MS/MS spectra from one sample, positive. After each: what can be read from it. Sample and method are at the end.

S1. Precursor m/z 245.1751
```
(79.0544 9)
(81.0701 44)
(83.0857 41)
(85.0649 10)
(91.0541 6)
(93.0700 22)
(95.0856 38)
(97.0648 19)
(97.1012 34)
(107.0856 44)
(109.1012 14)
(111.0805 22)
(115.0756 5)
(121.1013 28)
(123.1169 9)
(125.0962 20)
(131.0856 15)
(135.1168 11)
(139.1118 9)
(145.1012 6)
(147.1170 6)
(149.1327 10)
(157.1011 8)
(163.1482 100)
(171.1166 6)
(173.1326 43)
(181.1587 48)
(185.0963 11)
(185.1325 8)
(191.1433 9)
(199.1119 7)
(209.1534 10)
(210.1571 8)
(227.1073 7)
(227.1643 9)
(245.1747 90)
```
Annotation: Tentative: Brassylic acid (C13H24O4, [M+H]+), O=C(O)CCCCCCCCCCCC(=O)O, or a close isomer. Chain, branch and double-bond positions are not determined. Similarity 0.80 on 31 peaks. RT 8.6 min.
Peak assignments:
245.1747 = C13H25O4+ precursor
227.1643 = C13H23O3+
209.1534 = C13H21O2+
191.1433 = C13H19O+
181.1587 = C12H21O+
173.1326 = C13H17+
163.1482 = C12H19+
149.1327 = C11H17+
147.1170 = C11H15+
139.1118 = C9H15O+
135.1168 = C10H15+
131.0856 = C10H11+
125.0962 = C8H13O+
123.1169 = C9H15+
121.1013 = C9H13+
115.0756 = C6H11O2+
111.0805 = C7H11O+
109.1012 = C8H13+
107.0856 = C8H11+
97.1012 = C7H13+
97.0648 = C6H9O+
95.0856 = C7H11+
93.0700 = C7H9+
91.0541 = C7H7+
85.0649 = C5H9O+
83.0857 = C6H11+
81.0701 = C6H9+
79.0544 = C6H7+

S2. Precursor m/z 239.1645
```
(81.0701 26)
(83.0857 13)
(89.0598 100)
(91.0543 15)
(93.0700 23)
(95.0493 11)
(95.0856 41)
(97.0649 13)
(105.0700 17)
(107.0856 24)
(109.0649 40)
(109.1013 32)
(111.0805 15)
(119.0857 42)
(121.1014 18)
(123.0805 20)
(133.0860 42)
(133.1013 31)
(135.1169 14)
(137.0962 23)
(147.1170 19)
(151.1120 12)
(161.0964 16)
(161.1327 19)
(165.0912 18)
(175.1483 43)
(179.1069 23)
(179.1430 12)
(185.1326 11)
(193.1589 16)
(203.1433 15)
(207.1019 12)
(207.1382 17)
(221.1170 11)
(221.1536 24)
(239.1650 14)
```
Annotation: Likely formula C14H22O3 ([M+H]+, ion C14H23O3+). RT 8.6 min.
Peak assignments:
239.1650 = C14H23O3+ precursor
221.1536 = C14H21O2+
207.1382 = C13H19O2+
203.1433 = C14H19O+
193.1589 = C13H21O+
185.1326 = C14H17+
179.1430 = C12H19O+
179.1069 = C11H15O2+
175.1483 = C13H19+
165.0912 = C10H13O2+
161.1327 = C12H17+
161.0964 = C11H13O+
151.1120 = C10H15O+
147.1170 = C11H15+
137.0962 = C9H13O+
135.1169 = C10H15+
123.0805 = C8H11O+
121.1014 = C9H13+
119.0857 = C9H11+
111.0805 = C7H11O+
109.1013 = C8H13+
109.0649 = C7H9O+
107.0856 = C8H11+
105.0700 = C8H9+
97.0649 = C6H9O+
95.0856 = C7H11+
95.0493 = C6H7O+
93.0700 = C7H9+
91.0543 = C7H7+
83.0857 = C6H11+
81.0701 = C6H9+

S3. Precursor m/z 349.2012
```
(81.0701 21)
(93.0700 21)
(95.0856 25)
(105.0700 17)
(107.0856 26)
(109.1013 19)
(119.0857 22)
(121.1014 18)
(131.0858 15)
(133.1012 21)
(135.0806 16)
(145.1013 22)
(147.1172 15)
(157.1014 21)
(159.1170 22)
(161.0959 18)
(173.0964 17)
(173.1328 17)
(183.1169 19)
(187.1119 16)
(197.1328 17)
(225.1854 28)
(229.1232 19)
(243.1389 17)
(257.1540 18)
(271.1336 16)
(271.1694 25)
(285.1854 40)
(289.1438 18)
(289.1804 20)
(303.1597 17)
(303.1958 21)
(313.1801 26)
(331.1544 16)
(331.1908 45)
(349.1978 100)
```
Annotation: Not annotated. RT 8.7 min.

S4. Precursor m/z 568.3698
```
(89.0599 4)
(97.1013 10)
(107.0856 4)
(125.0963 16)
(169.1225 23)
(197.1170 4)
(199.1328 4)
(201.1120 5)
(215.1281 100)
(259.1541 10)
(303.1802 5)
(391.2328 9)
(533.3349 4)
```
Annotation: Likely formula C27H50O11 ([M+NH4]+, ion C27H54NO11+). RT 8.7 min.
Peak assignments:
391.2328 = C19H35O8+
303.1802 = C15H27O6+
259.1541 = C13H23O5+
215.1281 = C11H19O4+
201.1120 = C10H17O4+
199.1328 = C11H19O3+
197.1170 = C11H17O3+
169.1225 = C10H17O2+
125.0963 = C8H13O+
107.0856 = C8H11+
97.1013 = C7H13+
89.0599 = C4H9O2+

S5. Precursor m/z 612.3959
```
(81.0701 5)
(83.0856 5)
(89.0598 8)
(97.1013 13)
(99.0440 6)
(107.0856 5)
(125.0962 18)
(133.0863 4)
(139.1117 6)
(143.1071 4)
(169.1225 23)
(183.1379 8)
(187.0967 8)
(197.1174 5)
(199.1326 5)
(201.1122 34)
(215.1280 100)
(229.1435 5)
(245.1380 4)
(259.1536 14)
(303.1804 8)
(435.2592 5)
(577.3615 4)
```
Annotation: Likely formula C29H54O12 ([M+NH4]+, ion C29H58NO12+). RT 8.7 min.
Peak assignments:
435.2592 = C21H39O9+
303.1804 = C15H27O6+
259.1536 = C13H23O5+
245.1380 = C12H21O5+
229.1435 = C12H21O4+
215.1280 = C11H19O4+
201.1122 = C10H17O4+
199.1326 = C11H19O3+
197.1174 = C11H17O3+
187.0967 = C9H15O4+
183.1379 = C11H19O2+
169.1225 = C10H17O2+
143.1071 = C8H15O2+
139.1117 = C9H15O+
125.0962 = C8H13O+
107.0856 = C8H11+
99.0440 = C5H7O2+
97.1013 = C7H13+
89.0598 = C4H9O2+
83.0856 = C6H11+
81.0701 = C6H9+

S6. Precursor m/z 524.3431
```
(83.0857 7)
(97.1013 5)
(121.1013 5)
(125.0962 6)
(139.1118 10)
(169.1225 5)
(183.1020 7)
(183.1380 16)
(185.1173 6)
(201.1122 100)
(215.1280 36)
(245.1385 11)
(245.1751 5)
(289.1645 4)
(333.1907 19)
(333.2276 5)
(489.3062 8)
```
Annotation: Likely formula C25H46O10 ([M+NH4]+, ion C25H50NO10+). RT 8.7 min.
Peak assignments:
489.3062 = C25H45O9+
333.2276 = C17H33O6+
333.1907 = C16H29O7+
289.1645 = C14H25O6+
245.1751 = C13H25O4+
245.1385 = C12H21O5+
215.1280 = C11H19O4+
201.1122 = C10H17O4+
185.1173 = C10H17O3+
183.1380 = C11H19O2+
183.1020 = C10H15O3+
169.1225 = C10H17O2+
139.1118 = C9H15O+
125.0962 = C8H13O+
121.1013 = C9H13+
97.1013 = C7H13+
83.0857 = C6H11+

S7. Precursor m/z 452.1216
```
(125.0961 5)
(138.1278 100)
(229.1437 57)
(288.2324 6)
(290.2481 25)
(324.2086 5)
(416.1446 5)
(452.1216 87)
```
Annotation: Unknown. RT 8.8 min.

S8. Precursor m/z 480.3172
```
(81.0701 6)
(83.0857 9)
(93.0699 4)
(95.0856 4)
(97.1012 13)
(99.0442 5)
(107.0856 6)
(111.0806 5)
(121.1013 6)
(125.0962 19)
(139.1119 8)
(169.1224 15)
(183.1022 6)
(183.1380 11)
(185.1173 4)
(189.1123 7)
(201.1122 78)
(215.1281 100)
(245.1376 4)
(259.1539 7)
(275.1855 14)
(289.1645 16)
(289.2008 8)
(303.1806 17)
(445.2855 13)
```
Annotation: Likely formula C23H42O9 ([M+NH4]+, ion C23H46NO9+). RT 8.8 min.
Peak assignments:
303.1806 = C15H27O6+
289.2008 = C15H29O5+
289.1645 = C14H25O6+
275.1855 = C14H27O5+
259.1539 = C13H23O5+
245.1376 = C12H21O5+
215.1281 = C11H19O4+
201.1122 = C10H17O4+
189.1123 = C9H17O4+
185.1173 = C10H17O3+
183.1380 = C11H19O2+
183.1022 = C10H15O3+
169.1224 = C10H17O2+
139.1119 = C9H15O+
125.0962 = C8H13O+
121.1013 = C9H13+
111.0806 = C7H11O+
107.0856 = C8H11+
99.0442 = C5H7O2+
97.1012 = C7H13+
95.0856 = C7H11+
93.0699 = C7H9+
83.0857 = C6H11+
81.0701 = C6H9+

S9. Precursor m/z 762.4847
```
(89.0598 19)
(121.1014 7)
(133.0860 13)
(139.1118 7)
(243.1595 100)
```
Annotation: Likely formula C35H68O16 ([M+NH4]+, ion C35H72NO16+). RT 8.8 min.
Peak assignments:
243.1595 = C13H23O4+
139.1118 = C9H15O+
121.1014 = C9H13+
89.0598 = C4H9O2+
Chance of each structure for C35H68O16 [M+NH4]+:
O=C(O)CCCCCCCCCC(=O)OCCOCCOCCOCCOCCOCCOCCOCCOCCOCCOCCOCCO (in silico): 19%
none of these: 81%

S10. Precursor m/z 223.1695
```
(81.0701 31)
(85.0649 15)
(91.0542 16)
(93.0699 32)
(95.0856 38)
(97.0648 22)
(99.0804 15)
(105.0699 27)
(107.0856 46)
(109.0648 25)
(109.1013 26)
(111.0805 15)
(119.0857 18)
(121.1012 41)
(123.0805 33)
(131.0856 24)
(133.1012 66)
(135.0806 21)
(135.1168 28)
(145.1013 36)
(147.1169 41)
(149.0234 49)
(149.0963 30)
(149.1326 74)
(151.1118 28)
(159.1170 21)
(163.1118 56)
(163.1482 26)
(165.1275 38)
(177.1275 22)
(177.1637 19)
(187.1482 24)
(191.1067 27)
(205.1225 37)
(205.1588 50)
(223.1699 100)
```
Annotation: Composition C14H23O2+; not identified further. Possibly formed in the source. RT 8.8 min.
Peak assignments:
223.1699 = C14H23O2+ precursor
205.1588 = C14H21O+
187.1482 = C14H19+
177.1637 = C13H21+
177.1275 = C12H17O+
165.1275 = C11H17O+
163.1482 = C12H19+
163.1118 = C11H15O+
159.1170 = C12H15+
151.1118 = C10H15O+
149.1326 = C11H17+
149.0963 = C10H13O+
147.1169 = C11H15+
145.1013 = C11H13+
135.1168 = C10H15+
135.0806 = C9H11O+
123.0805 = C8H11O+
121.1012 = C9H13+
119.0857 = C9H11+
111.0805 = C7H11O+
109.1013 = C8H13+
109.0648 = C7H9O+
107.0856 = C8H11+
105.0699 = C8H9+
99.0804 = C6H11O+
97.0648 = C6H9O+
95.0856 = C7H11+
93.0699 = C7H9+
91.0542 = C7H7+
85.0649 = C5H9O+
81.0701 = C6H9+

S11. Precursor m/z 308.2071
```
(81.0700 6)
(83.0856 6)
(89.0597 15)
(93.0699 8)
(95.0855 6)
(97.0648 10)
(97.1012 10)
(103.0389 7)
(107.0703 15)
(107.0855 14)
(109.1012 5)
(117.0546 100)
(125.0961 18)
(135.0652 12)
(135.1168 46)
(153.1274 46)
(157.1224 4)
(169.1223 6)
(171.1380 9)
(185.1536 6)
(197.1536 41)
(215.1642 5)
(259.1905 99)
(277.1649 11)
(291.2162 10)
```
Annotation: Best ion formula, uncertain: C14H30NO6+. RT 8.8 min.
Peak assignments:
277.1649 = C13H25O6+
215.1642 = C12H23O3+
197.1536 = C12H21O2+
185.1536 = C11H21O2+
171.1380 = C10H19O2+
169.1223 = C10H17O2+
157.1224 = C9H17O2+
153.1274 = C10H17O+
135.1168 = C10H15+
135.0652 = C5H11O4+
125.0961 = C8H13O+
117.0546 = C5H9O3+
109.1012 = C8H13+
107.0855 = C8H11+
107.0703 = C4H11O3+
103.0389 = C4H7O3+
97.1012 = C7H13+
97.0648 = C6H9O+
95.0855 = C7H11+
93.0699 = C7H9+
89.0597 = C4H9O2+
83.0856 = C6H11+
81.0700 = C6H9+

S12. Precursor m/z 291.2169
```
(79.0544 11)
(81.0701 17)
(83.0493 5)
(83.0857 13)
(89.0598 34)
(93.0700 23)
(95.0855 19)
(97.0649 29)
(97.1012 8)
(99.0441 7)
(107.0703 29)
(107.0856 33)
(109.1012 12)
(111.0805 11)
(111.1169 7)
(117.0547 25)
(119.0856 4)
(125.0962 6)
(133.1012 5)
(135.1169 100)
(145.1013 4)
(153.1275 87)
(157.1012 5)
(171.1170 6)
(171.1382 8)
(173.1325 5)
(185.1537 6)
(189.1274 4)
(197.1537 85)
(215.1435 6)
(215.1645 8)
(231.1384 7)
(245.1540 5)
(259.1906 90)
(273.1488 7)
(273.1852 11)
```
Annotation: Likely formula C15H30O5 ([M+H]+, ion C15H31O5+). RT 8.8 min.
Peak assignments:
259.1906 = C14H27O4+
215.1645 = C12H23O3+
197.1537 = C12H21O2+
189.1274 = C13H17O+
185.1537 = C11H21O2+
173.1325 = C13H17+
171.1382 = C10H19O2+
157.1012 = C12H13+
153.1275 = C10H17O+
145.1013 = C11H13+
135.1169 = C10H15+
125.0962 = C8H13O+
119.0856 = C9H11+
117.0547 = C5H9O3+
111.1169 = C8H15+
111.0805 = C7H11O+
109.1012 = C8H13+
107.0856 = C8H11+
107.0703 = C4H11O3+
99.0441 = C5H7O2+
97.1012 = C7H13+
97.0649 = C6H9O+
95.0855 = C7H11+
93.0700 = C7H9+
89.0598 = C4H9O2+
83.0857 = C6H11+
83.0493 = C5H7O+
81.0701 = C6H9+
79.0544 = C6H7+

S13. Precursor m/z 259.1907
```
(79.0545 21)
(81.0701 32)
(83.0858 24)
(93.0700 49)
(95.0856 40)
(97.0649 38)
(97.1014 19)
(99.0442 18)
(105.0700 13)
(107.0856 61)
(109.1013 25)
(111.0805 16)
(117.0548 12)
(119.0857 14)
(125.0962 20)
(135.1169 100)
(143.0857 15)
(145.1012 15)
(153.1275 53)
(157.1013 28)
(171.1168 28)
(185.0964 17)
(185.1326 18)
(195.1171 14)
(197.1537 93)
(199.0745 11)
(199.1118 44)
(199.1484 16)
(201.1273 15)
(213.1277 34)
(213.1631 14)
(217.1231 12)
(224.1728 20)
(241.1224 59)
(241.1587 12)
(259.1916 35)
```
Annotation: Composition C14H27O4+; not identified further. Possibly formed in the source. RT 8.8 min.
Peak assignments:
259.1916 = C14H27O4+ precursor
197.1537 = C12H21O2+
171.1168 = C13H15+
157.1013 = C12H13+
153.1275 = C10H17O+
145.1012 = C11H13+
143.0857 = C11H11+
135.1169 = C10H15+
125.0962 = C8H13O+
119.0857 = C9H11+
117.0548 = C5H9O3+
111.0805 = C7H11O+
109.1013 = C8H13+
107.0856 = C8H11+
105.0700 = C8H9+
99.0442 = C5H7O2+
97.1014 = C7H13+
97.0649 = C6H9O+
95.0856 = C7H11+
93.0700 = C7H9+
83.0858 = C6H11+
81.0701 = C6H9+
79.0545 = C6H7+

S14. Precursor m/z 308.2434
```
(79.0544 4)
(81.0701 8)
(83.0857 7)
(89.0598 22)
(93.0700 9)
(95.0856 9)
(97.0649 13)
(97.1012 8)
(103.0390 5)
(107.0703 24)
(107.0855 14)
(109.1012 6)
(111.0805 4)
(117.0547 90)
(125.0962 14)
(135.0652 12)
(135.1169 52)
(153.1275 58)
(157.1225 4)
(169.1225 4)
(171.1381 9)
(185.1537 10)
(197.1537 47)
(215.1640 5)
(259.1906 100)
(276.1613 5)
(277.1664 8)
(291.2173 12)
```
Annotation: Likely formula C15H30O5 ([M+NH4]+, ion C15H34NO5+). RT 8.8 min.
Peak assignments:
291.2173 = C15H31O5+
259.1906 = C14H27O4+
215.1640 = C12H23O3+
197.1537 = C12H21O2+
169.1225 = C10H17O2+
157.1225 = C9H17O2+
153.1275 = C10H17O+
135.1169 = C10H15+
135.0652 = C5H11O4+
125.0962 = C8H13O+
117.0547 = C5H9O3+
111.0805 = C7H11O+
109.1012 = C8H13+
107.0855 = C8H11+
107.0703 = C4H11O3+
103.0390 = C4H7O3+
97.1012 = C7H13+
97.0649 = C6H9O+
95.0856 = C7H11+
93.0700 = C7H9+
89.0598 = C4H9O2+
83.0857 = C6H11+
81.0701 = C6H9+
79.0544 = C6H7+

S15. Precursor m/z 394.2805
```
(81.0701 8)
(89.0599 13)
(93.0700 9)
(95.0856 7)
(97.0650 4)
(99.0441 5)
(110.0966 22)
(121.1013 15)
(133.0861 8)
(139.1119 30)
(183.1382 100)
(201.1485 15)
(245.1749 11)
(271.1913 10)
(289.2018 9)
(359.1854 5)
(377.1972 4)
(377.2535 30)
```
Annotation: Best ion formula, uncertain: C19H40NO7+. RT 8.8 min.
Peak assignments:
377.2535 = C19H37O7+
289.2018 = C15H29O5+
245.1749 = C13H25O4+
201.1485 = C11H21O3+
183.1382 = C11H19O2+
139.1119 = C9H15O+
121.1013 = C9H13+
99.0441 = C5H7O2+
97.0650 = C6H9O+
95.0856 = C7H11+
93.0700 = C7H9+
89.0599 = C4H9O2+
81.0701 = C6H9+

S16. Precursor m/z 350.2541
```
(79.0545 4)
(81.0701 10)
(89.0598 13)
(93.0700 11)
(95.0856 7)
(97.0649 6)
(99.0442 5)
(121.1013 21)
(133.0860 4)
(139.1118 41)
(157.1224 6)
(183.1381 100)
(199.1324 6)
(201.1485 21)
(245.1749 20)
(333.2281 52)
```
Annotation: Likely formula C17H32O6 ([M+NH4]+, ion C17H36NO6+). RT 8.9 min.
Peak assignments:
333.2281 = C17H33O6+
245.1749 = C13H25O4+
201.1485 = C11H21O3+
183.1381 = C11H19O2+
157.1224 = C9H17O2+
139.1118 = C9H15O+
121.1013 = C9H13+
99.0442 = C5H7O2+
97.0649 = C6H9O+
95.0856 = C7H11+
93.0700 = C7H9+
89.0598 = C4H9O2+
81.0701 = C6H9+
79.0545 = C6H7+

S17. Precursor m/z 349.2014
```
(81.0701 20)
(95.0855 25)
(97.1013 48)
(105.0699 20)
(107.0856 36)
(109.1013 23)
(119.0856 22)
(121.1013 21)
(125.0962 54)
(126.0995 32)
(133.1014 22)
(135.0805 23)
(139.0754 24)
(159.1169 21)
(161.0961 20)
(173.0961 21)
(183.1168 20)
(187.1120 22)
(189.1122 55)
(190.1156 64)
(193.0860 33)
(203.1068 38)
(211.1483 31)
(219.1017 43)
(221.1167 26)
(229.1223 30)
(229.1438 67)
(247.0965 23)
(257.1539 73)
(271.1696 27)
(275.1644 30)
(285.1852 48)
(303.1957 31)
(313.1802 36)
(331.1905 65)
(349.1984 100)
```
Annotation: No annotation. RT 8.9 min.

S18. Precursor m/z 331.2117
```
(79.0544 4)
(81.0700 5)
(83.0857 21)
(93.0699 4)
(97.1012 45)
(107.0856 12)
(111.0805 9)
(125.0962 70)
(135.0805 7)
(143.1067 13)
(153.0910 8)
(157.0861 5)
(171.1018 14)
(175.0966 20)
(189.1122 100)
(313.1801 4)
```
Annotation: Likely formula C17H30O6 ([M+H]+, ion C17H31O6+). RT 8.9 min.
Peak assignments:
189.1122 = C9H17O4+
175.0966 = C8H15O4+
171.1018 = C9H15O3+
157.0861 = C8H13O3+
153.0910 = C9H13O2+
143.1067 = C8H15O2+
135.0805 = C9H11O+
125.0962 = C8H13O+
111.0805 = C7H11O+
107.0856 = C8H11+
97.1012 = C7H13+
93.0699 = C7H9+
83.0857 = C6H11+
81.0700 = C6H9+
79.0544 = C6H7+

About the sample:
Source given for the study: environmental samples
Mass spectrometer: Q Exactive
Preparation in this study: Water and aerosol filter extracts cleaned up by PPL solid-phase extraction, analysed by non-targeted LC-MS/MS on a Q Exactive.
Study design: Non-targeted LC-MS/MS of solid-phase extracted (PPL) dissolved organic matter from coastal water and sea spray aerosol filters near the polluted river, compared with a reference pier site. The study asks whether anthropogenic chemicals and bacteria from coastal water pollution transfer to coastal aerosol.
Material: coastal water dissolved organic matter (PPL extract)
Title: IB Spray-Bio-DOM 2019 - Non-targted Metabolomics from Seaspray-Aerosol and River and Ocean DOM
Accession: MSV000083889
